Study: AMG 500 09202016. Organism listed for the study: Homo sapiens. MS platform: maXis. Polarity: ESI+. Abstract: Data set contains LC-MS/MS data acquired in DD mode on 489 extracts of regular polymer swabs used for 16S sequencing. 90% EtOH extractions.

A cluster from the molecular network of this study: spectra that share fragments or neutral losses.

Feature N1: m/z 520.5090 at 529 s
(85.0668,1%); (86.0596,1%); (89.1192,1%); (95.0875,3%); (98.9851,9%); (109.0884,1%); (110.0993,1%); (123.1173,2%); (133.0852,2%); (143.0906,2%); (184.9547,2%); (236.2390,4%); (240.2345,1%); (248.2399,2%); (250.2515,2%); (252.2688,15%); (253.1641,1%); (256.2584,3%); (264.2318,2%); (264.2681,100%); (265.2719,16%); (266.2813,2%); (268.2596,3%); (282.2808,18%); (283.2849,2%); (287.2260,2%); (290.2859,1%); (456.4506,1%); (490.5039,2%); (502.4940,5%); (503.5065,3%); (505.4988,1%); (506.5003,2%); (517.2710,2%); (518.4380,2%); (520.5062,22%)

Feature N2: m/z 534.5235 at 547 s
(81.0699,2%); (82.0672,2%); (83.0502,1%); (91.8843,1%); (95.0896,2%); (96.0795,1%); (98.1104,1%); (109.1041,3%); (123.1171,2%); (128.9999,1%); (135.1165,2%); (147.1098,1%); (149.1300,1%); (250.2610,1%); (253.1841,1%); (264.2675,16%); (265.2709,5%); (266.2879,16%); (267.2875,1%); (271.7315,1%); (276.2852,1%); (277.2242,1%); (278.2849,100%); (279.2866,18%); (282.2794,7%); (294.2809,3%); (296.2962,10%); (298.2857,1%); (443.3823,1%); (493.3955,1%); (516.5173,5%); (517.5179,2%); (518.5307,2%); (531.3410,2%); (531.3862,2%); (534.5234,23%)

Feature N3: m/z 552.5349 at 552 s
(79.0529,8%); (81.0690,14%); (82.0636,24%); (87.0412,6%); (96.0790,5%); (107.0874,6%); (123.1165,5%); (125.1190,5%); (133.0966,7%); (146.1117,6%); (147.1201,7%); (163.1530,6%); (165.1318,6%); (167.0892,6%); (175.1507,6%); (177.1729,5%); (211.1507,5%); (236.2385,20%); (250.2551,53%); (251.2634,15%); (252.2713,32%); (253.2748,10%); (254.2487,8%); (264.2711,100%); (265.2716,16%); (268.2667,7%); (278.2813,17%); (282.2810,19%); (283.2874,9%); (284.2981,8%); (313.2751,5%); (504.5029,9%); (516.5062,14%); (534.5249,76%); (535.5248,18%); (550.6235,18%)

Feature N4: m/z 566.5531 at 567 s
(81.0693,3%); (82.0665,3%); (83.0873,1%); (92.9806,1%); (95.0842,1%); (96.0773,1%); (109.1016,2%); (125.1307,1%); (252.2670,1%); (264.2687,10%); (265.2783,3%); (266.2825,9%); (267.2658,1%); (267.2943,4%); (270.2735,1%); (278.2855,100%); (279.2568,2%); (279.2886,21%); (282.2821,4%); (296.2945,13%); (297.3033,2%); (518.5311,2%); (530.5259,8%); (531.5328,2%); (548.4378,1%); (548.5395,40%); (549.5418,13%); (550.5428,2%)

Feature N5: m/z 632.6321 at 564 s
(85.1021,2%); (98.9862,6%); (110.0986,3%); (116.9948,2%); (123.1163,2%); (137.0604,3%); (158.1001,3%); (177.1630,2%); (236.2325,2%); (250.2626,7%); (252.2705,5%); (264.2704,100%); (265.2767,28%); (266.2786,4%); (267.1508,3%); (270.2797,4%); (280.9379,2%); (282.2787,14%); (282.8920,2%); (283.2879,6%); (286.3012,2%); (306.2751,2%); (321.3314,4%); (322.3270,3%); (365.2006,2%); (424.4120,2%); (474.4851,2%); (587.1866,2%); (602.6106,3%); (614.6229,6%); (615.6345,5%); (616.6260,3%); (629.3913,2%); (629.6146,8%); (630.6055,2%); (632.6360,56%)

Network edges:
N4 - N3: 14.0182 (+CH2)
N4 - N2: 32.0296 (+CH4O)
N2 - N1: 14.0145 (+CH2)
N5 - N1: 112.1231 (+C8H16)

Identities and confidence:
N3: Cer 35:1;O2, C35H69NO3, [M+H]+; ceramide by its class-specific fragments.
N4: Ion C36H72NO3+, likely [M+H]+ of C36H71NO3; structure open.
N2: Ion C35H68NO2+, likely [M+H-H2O]+ of C35H69NO3; structure open. Class: Sphingolipids. Estimated probability 0.97.
N1: The ion is best explained as C34H66NO2+.
N5: Assigned ions: 614.6229 C42H80NO+, 282.2787 C18H36NO+. Precursor ion composition C42H82NO2+; no structure assigned.
